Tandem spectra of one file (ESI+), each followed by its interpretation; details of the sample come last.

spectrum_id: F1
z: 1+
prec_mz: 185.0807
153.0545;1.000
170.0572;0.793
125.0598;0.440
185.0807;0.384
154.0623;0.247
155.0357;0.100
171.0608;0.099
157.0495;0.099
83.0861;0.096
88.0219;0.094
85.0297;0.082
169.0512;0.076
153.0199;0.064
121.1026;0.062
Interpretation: Ion C9H13O4+, likely [M+H]+ of C9H12O4; structure open. Likely class: Phenols. Estimated probability 0.99. Observed at 0.2 min.
Peak formulas, by exact mass: 83.0861 C6H11+ (C3H2O4 lost); 125.0598 C7H9O2+ (C2H4O2 lost); 153.0545 C8H9O3+ (CH4O lost); 154.0623 C8H10O3+•; 157.0495 C7H9O4+ (C2H4 lost); 170.0572 C8H10O4+•; 185.0807 precursor

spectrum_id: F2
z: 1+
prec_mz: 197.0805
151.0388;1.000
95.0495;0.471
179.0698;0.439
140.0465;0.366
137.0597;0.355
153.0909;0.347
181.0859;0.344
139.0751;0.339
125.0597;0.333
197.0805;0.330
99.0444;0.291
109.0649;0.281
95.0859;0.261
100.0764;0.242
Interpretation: The ion is C10H13O4+. Estimated probability 1.00. Observed at 0.3 min.
Structure candidates for C10H12O4 [M+H]+, most likely first: Cantharidin, CC12C(=O)OC(=O)C1(C)C1CCC2O1: 25%; Simple Pyrone 3, COc1cc(=O)oc(C2(C)CO2)c1C: 7%; 6-Hydroxy-2,4-dimethoxy-3-methylbenzaldehyde, COc1cc(O)c(C=O)c(OC)c1C: 3%; something else: 65%
Peak formulas, by exact mass: 95.0495 C6H7O+ (C4H6O3 lost); 95.0859 C7H11+ (C3H2O4 lost); 99.0444 C5H7O2+ (C5H6O2 lost); 109.0649 C7H9O+ (C3H4O3 lost); 125.0597 C7H9O2+ (C3H4O2 lost); 137.0597 C8H9O2+ (C2H4O2 lost); 139.0751 C8H11O2+ (C2H2O2 lost); 140.0465 C7H8O3+•; 151.0388 C8H7O3+ (C2H6O lost); 179.0698 C10H11O3+ (H2O lost); 197.0805 precursor

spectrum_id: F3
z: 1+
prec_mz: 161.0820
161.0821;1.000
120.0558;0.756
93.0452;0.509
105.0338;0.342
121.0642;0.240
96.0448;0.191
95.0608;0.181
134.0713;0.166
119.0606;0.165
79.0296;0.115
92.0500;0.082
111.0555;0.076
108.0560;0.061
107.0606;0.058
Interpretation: The ion is C8H9N4+. Estimated probability 0.97. Observed at 0.3 min.
Peak formulas, by exact mass: 79.0296 C4H3N2+ (C4H6N2 lost); 92.0500 C6H6N+ (C2H3N3 lost); 93.0452 C5H5N2+ (C3H4N2 lost); 95.0608 C5H7N2+ (C3H2N2 lost); 107.0606 C6H7N2+ (C2H2N2 lost); 108.0560 C5H6N3+ (C3H3N lost); 119.0606 C7H7N2+ (CH2N2 lost); 120.0558 C6H6N3+ (C2H3N lost); 121.0642 C6H7N3+•; 134.0713 C7H8N3+ (HCN lost); 161.0821 precursor

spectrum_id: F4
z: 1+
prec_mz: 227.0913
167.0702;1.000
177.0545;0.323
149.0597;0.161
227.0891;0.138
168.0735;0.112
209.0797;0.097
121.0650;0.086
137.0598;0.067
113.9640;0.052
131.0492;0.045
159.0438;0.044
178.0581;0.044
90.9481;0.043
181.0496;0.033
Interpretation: Ion C11H15O5+, likely [M+H]+ of C11H14O5; structure open. Estimated probability 0.97. Observed at 0.5 min.
Peak formulas, by exact mass: 121.0650 C8H9O+ (C3H6O4 lost); 131.0492 C9H7O+ (C2H8O4 lost); 137.0598 C8H9O2+ (C3H6O3 lost); 149.0597 C9H9O2+ (C2H6O3 lost); 159.0438 C10H7O2+ (CH8O3 lost); 167.0702 C9H11O3+ (C2H4O2 lost); 177.0545 C10H9O3+ (CH6O2 lost); 227.0891 precursor

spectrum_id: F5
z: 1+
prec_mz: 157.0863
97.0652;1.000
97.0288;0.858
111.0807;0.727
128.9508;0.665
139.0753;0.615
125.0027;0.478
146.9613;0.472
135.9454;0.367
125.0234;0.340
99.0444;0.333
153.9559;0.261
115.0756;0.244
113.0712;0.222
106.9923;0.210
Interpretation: Ion C8H13O3+, likely [M+H]+ of C8H12O3; structure open. Estimated probability 0.94. Observed at 0.5 min.
Peak formulas, by exact mass: 97.0288 C5H5O2+ (C3H8O lost); 97.0652 C6H9O+ (C2H4O2 lost); 99.0444 C5H7O2+ (C3H6O lost); 111.0807 C7H11O+ (CH2O2 lost); 115.0756 C6H11O2+ (C2H2O lost); 139.0753 C8H11O2+ (H2O lost)

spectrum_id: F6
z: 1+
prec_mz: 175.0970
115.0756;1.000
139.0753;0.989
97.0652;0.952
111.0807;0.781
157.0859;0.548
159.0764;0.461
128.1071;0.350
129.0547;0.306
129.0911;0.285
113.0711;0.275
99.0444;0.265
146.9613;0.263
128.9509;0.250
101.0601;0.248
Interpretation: Ion C8H15O4+, likely [M+H]+ of C8H14O4; structure open. Estimated probability 0.95. Observed at 0.6 min.
Peak formulas, by exact mass: 97.0652 C6H9O+ (C2H6O3 lost); 99.0444 C5H7O2+ (C3H8O2 lost); 101.0601 C5H9O2+ (C3H6O2 lost); 111.0807 C7H11O+ (CH2O2 + H2O lost); 115.0756 C6H11O2+ (C2H4O2 lost); 129.0547 C6H9O3+ (C2H6O lost); 129.0911 C7H13O2+ (CH2O2 lost); 139.0753 C8H11O2+ (2 H2O lost); 157.0859 C8H13O3+ (H2O lost)

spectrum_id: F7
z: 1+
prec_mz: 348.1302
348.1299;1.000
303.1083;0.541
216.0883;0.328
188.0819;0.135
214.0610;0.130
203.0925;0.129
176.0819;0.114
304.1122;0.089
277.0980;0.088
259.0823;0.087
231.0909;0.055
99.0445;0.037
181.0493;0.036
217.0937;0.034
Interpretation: Kinetin Riboside, OCC1OC(n2cnc3c(NCc4ccco4)ncnc32)C(O)C1O or a close isomer (C15H17N5O5, [M+H]+). Estimated probability 0.91. Observed at 0.6 min.
Structure candidates for C15H17N5O5 [M+H]+, most likely first: Kinetin Riboside, OCC1OC(n2cnc3c(NCc4ccco4)ncnc32)C(O)C1O: 48%; CC#Cc1nc(N)c2c(C(N)=O)cn(C3OC(CO)C(O)C3O)c2n1: 6%; something else: 46%
Peak formulas, by exact mass: 99.0445 C5H7O2+; 176.0819 C9H10N3O+ (C6H8N2O4 lost); 181.0493 C9H9O4+ (C6H9N5O lost); 188.0819 C10H10N3O+ (C5H8N2O4 lost); 203.0925 C10H11N4O+ (C5H7NO4 lost); 214.0610 C11H8N3O2+ (C4H10N2O3 lost); 216.0883 C10H10N5O+ (C5H8O4 lost); 259.0823 C12H11N4O3+ (C3H7NO2 lost); 303.1083 C14H15N4O4+ (CH3NO lost); 348.1299 precursor

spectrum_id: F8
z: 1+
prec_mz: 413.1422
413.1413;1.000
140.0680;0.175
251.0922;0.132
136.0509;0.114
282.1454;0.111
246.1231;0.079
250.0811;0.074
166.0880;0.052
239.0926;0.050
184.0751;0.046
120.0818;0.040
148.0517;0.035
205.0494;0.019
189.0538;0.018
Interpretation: Unknown. Observed at 0.6 min.

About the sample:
Source given for the study: drinking fountain
Instrument: Q Exactive
Preparation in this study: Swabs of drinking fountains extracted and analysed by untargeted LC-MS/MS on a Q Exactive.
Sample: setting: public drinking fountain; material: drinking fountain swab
Data set: Wide MS Course Human Habitat Group 5
Repository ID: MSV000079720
